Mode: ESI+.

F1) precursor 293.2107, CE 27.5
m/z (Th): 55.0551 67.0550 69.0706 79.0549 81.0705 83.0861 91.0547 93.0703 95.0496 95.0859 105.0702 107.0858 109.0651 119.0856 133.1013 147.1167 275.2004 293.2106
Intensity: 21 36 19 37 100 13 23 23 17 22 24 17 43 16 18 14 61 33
annotation: [C4H7+] [C5H7+] [C5H9+] [C6H7+] [C6H9+] [C6H11+] [C7H7+] [C7H9+] [C6H7O+] [C7H11+] [C8H9+] [C8H11+] [C7H9O+] [C9H11+] [C10H13+] [C11H15+] [C18H27O2+] [precursor]
Result: Composition C18H29O3+; not identified further. Likely class: Fatty Acyls.

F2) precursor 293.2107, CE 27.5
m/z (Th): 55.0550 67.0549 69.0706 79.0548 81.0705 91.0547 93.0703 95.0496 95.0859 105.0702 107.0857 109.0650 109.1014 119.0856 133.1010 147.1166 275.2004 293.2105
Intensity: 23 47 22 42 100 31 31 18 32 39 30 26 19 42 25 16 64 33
annotation: [C4H7+] [C5H7+] [C5H9+] [C6H7+] [C6H9+] [C7H7+] [C7H9+] [C6H7O+] [C7H11+] [C8H9+] [C8H11+] [C7H9O+] [C8H13+] [C9H11+] [C10H13+] [C11H15+] [C18H27O2+] [precursor]
Result: Composition C18H29O3+; not identified further. Likely class: Fatty Acyls.

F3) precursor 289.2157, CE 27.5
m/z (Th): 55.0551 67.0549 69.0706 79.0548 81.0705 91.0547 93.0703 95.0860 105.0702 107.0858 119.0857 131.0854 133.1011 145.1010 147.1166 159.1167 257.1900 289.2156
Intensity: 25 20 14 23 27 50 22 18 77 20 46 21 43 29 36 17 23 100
annotation: [C4H7+] [C5H7+] [C5H9+] [C6H7+] [C6H9+] [C7H7+] [C7H9+] [C7H11+] [C8H9+] [C8H11+] [C9H11+] [C10H11+] [C10H13+] [C11H13+] [C11H15+] [C12H15+] [C18H25O+] [precursor]
Result: Composition C19H29O2+; not identified further.

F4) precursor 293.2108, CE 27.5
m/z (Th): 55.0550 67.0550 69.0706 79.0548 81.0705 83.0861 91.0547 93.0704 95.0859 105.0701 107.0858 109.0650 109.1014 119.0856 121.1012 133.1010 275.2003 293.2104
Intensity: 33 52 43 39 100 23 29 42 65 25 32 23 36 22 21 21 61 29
annotation: [C4H7+] [C5H7+] [C5H9+] [C6H7+] [C6H9+] [C6H11+] [C7H7+] [C7H9+] [C7H11+] [C8H9+] [C8H11+] [C7H9O+] [C8H13+] [C9H11+] [C9H13+] [C10H13+] [C18H27O2+] [precursor]
Result: Composition C18H29O3+; not identified further. Likely class: Fatty Acyls.

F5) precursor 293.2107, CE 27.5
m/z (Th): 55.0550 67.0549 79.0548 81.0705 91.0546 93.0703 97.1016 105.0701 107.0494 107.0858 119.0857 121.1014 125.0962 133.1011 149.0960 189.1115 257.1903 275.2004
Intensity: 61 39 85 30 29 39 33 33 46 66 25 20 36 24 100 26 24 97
annotation: [C4H7+] [C5H7+] [C6H7+] [C6H9+] [C7H7+] [C7H9+] [C7H13+] [C8H9+] [C7H7O+] [C8H11+] [C9H11+] [C9H13+] [C8H13O+] [C10H13+] [C10H13O+] - [C18H25O+] [C18H27O2+]
Result: C18H29O3+; most likely C18H28O3 as [M+H]+. No structure assigned.

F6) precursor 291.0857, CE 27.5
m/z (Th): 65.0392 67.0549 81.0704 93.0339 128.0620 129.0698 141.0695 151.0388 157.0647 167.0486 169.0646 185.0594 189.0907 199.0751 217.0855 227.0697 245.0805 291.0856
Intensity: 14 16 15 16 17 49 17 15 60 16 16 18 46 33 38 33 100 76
annotation: [C5H5+] [C5H7+] [C6H9+] [C6H5O+] [C10H8+•] [C10H9+] [C11H9+] [C8H7O3+] [C11H9O+] [C12H7O+] [C12H9O+] [C12H9O2+] [C12H13O2+] [C13H11O2+] [C13H13O3+] [C14H11O3+] [C14H13O4+] [precursor]
Result: C15H15O6+; most likely C15H14O6 as [M+H]+. No structure assigned.

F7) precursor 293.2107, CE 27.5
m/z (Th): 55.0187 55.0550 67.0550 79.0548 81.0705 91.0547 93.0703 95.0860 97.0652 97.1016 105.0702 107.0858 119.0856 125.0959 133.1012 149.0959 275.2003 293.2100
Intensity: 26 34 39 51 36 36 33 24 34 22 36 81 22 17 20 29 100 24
annotation: [C3H3O+] [C4H7+] [C5H7+] [C6H7+] [C6H9+] [C7H7+] [C7H9+] [C7H11+] [C6H9O+] [C7H13+] [C8H9+] [C8H11+] [C9H11+] [C8H13O+] [C10H13+] [C10H13O+] [C18H27O2+] [precursor]
Result: Composition C18H29O3+; not identified further. Likely class: Fatty Acyls.

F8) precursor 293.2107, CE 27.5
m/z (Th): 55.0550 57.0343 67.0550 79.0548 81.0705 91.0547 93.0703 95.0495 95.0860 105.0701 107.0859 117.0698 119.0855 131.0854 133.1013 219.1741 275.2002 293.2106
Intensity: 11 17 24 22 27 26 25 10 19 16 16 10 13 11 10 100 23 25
annotation: [C4H7+] [C3H5O+] [C5H7+] [C6H7+] [C6H9+] [C7H7+] [C7H9+] [C6H7O+] [C7H11+] [C8H9+] [C8H11+] [C9H9+] [C9H11+] [C10H11+] [C10H13+] [C15H23O+] [C18H27O2+] [precursor]
Result: Composition C18H29O3+; not identified further.

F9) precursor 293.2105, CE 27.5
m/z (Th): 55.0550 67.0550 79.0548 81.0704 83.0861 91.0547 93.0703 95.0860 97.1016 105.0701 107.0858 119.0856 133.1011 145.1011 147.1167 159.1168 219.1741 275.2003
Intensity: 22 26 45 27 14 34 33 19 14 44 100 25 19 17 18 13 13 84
annotation: [C4H7+] [C5H7+] [C6H7+] [C6H9+] [C6H11+] [C7H7+] [C7H9+] [C7H11+] [C7H13+] [C8H9+] [C8H11+] [C9H11+] [C10H13+] [C11H13+] [C11H15+] [C12H15+] [C15H23O+] [C18H27O2+]
Result: Composition C18H29O3+; not identified further.

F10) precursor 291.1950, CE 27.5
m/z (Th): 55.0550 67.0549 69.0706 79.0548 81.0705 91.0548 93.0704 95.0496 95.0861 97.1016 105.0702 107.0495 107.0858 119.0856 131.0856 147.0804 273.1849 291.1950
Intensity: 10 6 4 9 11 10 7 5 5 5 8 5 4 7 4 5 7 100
annotation: [C4H7+] [C5H7+] [C5H9+] [C6H7+] [C6H9+] [C7H7+] [C7H9+] [C6H7O+] [C7H11+] [C7H13+] [C8H9+] [C7H7O+] [C8H11+] [C9H11+] [C10H11+] [C10H11O+] [C18H25O2+] [precursor]
Result: Composition C18H27O3+; not identified further.

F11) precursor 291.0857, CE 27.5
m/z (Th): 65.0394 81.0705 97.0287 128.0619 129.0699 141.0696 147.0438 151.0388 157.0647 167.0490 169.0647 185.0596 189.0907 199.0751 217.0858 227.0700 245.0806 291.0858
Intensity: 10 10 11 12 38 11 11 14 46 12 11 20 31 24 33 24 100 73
annotation: [C5H5+] [C6H9+] [C5H5O2+] [C10H8+•] [C10H9+] [C11H9+] [C9H7O2+] [C8H7O3+] [C11H9O+] [C12H7O+] [C12H9O+] [C12H9O2+] [C12H13O2+] [C13H11O2+] [C13H13O3+] [C14H11O3+] [C14H13O4+] [precursor]
Result: C15H15O6+; most likely C15H14O6 as [M+H]+. No structure assigned.

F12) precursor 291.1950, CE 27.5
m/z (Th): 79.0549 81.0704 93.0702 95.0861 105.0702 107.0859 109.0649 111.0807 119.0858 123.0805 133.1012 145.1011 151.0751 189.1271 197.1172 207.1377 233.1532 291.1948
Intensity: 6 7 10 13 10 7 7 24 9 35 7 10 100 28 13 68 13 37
annotation: [C6H7+] [C6H9+] [C7H9+] [C7H11+] [C8H9+] [C8H11+] [C7H9O+] [C7H11O+] [C9H11+] [C8H11O+] [C10H13+] [C11H13+] [C9H11O2+] [C13H17O+] [C11H17O3+] [C13H19O2+] [C15H21O2+] [precursor]
Result: Composition C18H27O3+; not identified further.

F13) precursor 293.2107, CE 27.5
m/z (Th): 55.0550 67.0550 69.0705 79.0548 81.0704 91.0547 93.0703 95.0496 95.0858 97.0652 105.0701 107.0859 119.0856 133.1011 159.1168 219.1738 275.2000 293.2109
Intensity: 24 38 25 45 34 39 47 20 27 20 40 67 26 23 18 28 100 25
annotation: [C4H7+] [C5H7+] [C5H9+] [C6H7+] [C6H9+] [C7H7+] [C7H9+] [C6H7O+] [C7H11+] [C6H9O+] [C8H9+] [C8H11+] [C9H11+] [C10H13+] [C12H15+] [C15H23O+] [C18H27O2+] [precursor]
Result: C18H29O3+; most likely C18H28O3 as [M+H]+. No structure assigned.

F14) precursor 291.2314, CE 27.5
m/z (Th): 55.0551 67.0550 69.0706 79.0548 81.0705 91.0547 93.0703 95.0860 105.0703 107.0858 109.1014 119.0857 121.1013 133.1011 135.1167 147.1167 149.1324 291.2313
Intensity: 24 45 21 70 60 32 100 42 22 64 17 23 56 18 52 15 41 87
annotation: [C4H7+] [C5H7+] [C5H9+] [C6H7+] [C6H9+] [C7H7+] [C7H9+] [C7H11+] [C8H9+] [C8H11+] [C8H13+] [C9H11+] [C9H13+] [C10H13+] [C10H15+] [C11H15+] [C11H17+] [precursor]
Result: Composition C19H31O2+; not identified further. Likely class: Fatty Acyls.

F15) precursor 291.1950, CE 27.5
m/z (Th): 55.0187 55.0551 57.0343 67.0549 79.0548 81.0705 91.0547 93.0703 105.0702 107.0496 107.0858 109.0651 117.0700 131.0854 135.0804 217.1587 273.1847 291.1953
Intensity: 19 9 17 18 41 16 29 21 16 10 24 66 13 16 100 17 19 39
annotation: [C3H3O+] [C4H7+] [C3H5O+] [C5H7+] [C6H7+] [C6H9+] [C7H7+] [C7H9+] [C8H9+] [C7H7O+] [C8H11+] [C7H9O+] [C9H9+] [C10H11+] [C9H11O+] [C15H21O+] [C18H25O2+] [precursor]
Result: Composition C18H27O3+; not identified further.

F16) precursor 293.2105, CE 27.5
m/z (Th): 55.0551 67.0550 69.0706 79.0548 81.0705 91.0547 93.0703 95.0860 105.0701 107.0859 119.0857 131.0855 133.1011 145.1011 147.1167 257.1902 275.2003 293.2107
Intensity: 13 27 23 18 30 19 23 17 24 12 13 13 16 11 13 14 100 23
annotation: [C4H7+] [C5H7+] [C5H9+] [C6H7+] [C6H9+] [C7H7+] [C7H9+] [C7H11+] [C8H9+] [C8H11+] [C9H11+] [C10H11+] [C10H13+] [C11H13+] [C11H15+] [C18H25O+] [C18H27O2+] [precursor]
Result: C18H29O3+; most likely C18H28O3 as [M+H]+. No structure assigned. Likely class: Fatty Acyls.

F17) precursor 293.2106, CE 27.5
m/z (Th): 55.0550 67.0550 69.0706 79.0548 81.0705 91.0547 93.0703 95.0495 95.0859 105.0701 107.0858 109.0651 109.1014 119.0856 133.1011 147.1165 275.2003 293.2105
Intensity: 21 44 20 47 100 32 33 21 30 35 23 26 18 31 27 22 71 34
annotation: [C4H7+] [C5H7+] [C5H9+] [C6H7+] [C6H9+] [C7H7+] [C7H9+] [C6H7O+] [C7H11+] [C8H9+] [C8H11+] [C7H9O+] [C8H13+] [C9H11+] [C10H13+] [C11H15+] [C18H27O2+] [precursor]
Result: Composition C18H29O3+; not identified further. Likely class: Fatty Acyls.

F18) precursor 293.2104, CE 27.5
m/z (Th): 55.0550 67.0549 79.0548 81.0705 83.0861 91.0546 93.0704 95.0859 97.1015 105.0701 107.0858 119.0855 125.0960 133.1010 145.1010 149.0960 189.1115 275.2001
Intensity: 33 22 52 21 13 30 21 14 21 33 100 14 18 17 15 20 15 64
annotation: [C4H7+] [C5H7+] [C6H7+] [C6H9+] [C6H11+] [C7H7+] [C7H9+] [C7H11+] [C7H13+] [C8H9+] [C8H11+] [C9H11+] [C8H13O+] [C10H13+] [C11H13+] [C10H13O+] - [C18H27O2+]
Result: C18H29O3+; most likely C18H28O3 as [M+H]+. No structure assigned.

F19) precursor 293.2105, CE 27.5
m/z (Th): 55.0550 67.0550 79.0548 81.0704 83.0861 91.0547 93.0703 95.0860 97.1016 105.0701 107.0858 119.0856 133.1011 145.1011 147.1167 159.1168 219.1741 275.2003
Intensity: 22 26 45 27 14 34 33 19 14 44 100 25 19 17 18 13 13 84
annotation: [C4H7+] [C5H7+] [C6H7+] [C6H9+] [C6H11+] [C7H7+] [C7H9+] [C7H11+] [C7H13+] [C8H9+] [C8H11+] [C9H11+] [C10H13+] [C11H13+] [C11H15+] [C12H15+] [C15H23O+] [C18H27O2+]
Result: Composition C18H29O3+; not identified further.

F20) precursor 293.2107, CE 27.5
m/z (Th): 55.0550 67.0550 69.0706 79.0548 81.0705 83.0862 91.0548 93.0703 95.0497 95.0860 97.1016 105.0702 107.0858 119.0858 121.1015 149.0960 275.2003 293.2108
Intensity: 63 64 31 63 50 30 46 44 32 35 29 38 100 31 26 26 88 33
annotation: [C4H7+] [C5H7+] [C5H9+] [C6H7+] [C6H9+] [C6H11+] [C7H7+] [C7H9+] [C6H7O+] [C7H11+] [C7H13+] [C8H9+] [C8H11+] [C9H11+] [C9H13+] [C10H13O+] [C18H27O2+] [precursor]
Result: Composition C18H29O3+; not identified further. Likely class: Fatty Acyls.

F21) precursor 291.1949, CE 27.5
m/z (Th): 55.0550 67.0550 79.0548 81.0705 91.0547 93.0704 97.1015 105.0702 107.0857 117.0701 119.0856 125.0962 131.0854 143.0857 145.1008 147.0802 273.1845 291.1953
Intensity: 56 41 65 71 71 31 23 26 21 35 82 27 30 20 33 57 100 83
annotation: [C4H7+] [C5H7+] [C6H7+] [C6H9+] [C7H7+] [C7H9+] [C7H13+] [C8H9+] [C8H11+] [C9H9+] [C9H11+] [C8H13O+] [C10H11+] [C11H11+] [C11H13+] [C10H11O+] [C18H25O2+] [precursor]
Result: Composition C18H27O3+; not identified further.

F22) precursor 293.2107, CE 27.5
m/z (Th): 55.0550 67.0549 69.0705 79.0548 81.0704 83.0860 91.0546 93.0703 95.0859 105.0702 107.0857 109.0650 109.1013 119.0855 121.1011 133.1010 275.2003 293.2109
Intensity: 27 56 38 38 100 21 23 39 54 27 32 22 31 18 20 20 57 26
annotation: [C4H7+] [C5H7+] [C5H9+] [C6H7+] [C6H9+] [C6H11+] [C7H7+] [C7H9+] [C7H11+] [C8H9+] [C8H11+] [C7H9O+] [C8H13+] [C9H11+] [C9H13+] [C10H13+] [C18H27O2+] [precursor]
Result: Composition C18H29O3+; not identified further. Likely class: Fatty Acyls.

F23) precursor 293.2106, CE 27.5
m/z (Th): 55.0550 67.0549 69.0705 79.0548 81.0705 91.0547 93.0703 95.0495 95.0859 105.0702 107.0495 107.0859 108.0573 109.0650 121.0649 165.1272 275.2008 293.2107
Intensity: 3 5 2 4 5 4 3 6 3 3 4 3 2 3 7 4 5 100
annotation: [C4H7+] [C5H7+] [C5H9+] [C6H7+] [C6H9+] [C7H7+] [C7H9+] [C6H7O+] [C7H11+] [C8H9+] [C7H7O+] [C8H11+] [C7H8O+•] [C7H9O+] [C8H9O+] [C11H17O+] [C18H27O2+] [precursor]
Result: Composition C18H29O3+; not identified further. Likely class: Fatty Acyls.

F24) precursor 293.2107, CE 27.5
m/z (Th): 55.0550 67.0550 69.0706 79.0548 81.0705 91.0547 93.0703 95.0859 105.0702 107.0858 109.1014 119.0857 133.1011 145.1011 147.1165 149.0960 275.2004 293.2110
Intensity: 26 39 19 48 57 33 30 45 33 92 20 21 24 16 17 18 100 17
annotation: [C4H7+] [C5H7+] [C5H9+] [C6H7+] [C6H9+] [C7H7+] [C7H9+] [C7H11+] [C8H9+] [C8H11+] [C8H13+] [C9H11+] [C10H13+] [C11H13+] [C11H15+] [C10H13O+] [C18H27O2+] [precursor]
Result: Composition C18H29O3+; not identified further.

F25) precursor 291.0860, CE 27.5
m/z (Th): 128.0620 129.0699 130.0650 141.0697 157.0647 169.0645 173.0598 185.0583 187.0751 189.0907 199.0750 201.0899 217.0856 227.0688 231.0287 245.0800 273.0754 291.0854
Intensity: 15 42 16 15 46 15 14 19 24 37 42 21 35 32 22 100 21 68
annotation: [C10H8+•] [C10H9+] - [C11H9+] [C11H9O+] [C12H9O+] [C11H9O2+] - [C12H11O2+] [C12H13O2+] [C13H11O2+] - [C13H13O3+] - [C12H7O5+] [C14H13O4+] [C15H13O5+] [precursor]
Result: C15H15O6+; most likely C15H14O6 as [M+H]+. No structure assigned.

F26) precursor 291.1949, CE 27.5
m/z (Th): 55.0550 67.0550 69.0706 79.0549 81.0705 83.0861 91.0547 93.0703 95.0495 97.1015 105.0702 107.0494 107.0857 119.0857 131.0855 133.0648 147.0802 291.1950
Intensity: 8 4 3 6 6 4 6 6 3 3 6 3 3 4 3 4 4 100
annotation: [C4H7+] [C5H7+] [C5H9+] [C6H7+] [C6H9+] [C6H11+] [C7H7+] [C7H9+] [C6H7O+] [C7H13+] [C8H9+] [C7H7O+] [C8H11+] [C9H11+] [C10H11+] [C9H9O+] [C10H11O+] [precursor]
Result: Composition C18H27O3+; not identified further.

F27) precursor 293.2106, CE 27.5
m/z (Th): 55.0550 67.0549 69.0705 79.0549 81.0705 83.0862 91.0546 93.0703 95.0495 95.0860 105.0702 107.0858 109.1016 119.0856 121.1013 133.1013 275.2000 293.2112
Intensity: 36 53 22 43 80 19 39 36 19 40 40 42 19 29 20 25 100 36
annotation: [C4H7+] [C5H7+] [C5H9+] [C6H7+] [C6H9+] [C6H11+] [C7H7+] [C7H9+] [C6H7O+] [C7H11+] [C8H9+] [C8H11+] [C8H13+] [C9H11+] [C9H13+] [C10H13+] [C18H27O2+] [precursor]
Result: Composition C18H29O3+; not identified further. Likely class: Fatty Acyls.

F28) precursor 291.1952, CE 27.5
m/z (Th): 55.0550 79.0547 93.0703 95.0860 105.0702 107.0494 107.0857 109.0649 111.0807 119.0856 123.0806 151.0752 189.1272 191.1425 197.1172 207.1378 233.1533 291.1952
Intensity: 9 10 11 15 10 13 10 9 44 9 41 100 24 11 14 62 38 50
annotation: [C4H7+] [C6H7+] [C7H9+] [C7H11+] [C8H9+] [C7H7O+] [C8H11+] [C7H9O+] [C7H11O+] [C9H11+] [C8H11O+] [C9H11O2+] [C13H17O+] [C13H19O+] [C11H17O3+] [C13H19O2+] [C15H21O2+] [precursor]
Result: Composition C18H27O3+; not identified further.

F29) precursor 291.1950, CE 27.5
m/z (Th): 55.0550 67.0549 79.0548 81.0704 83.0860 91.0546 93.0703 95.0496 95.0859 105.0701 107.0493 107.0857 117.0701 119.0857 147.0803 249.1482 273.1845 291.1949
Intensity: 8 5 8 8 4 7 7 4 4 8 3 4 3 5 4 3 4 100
annotation: [C4H7+] [C5H7+] [C6H7+] [C6H9+] [C6H11+] [C7H7+] [C7H9+] [C6H7O+] [C7H11+] [C8H9+] [C7H7O+] [C8H11+] [C9H9+] [C9H11+] [C10H11O+] [C15H21O3+] [C18H25O2+] [precursor]
Result: Composition C18H27O3+; not identified further.
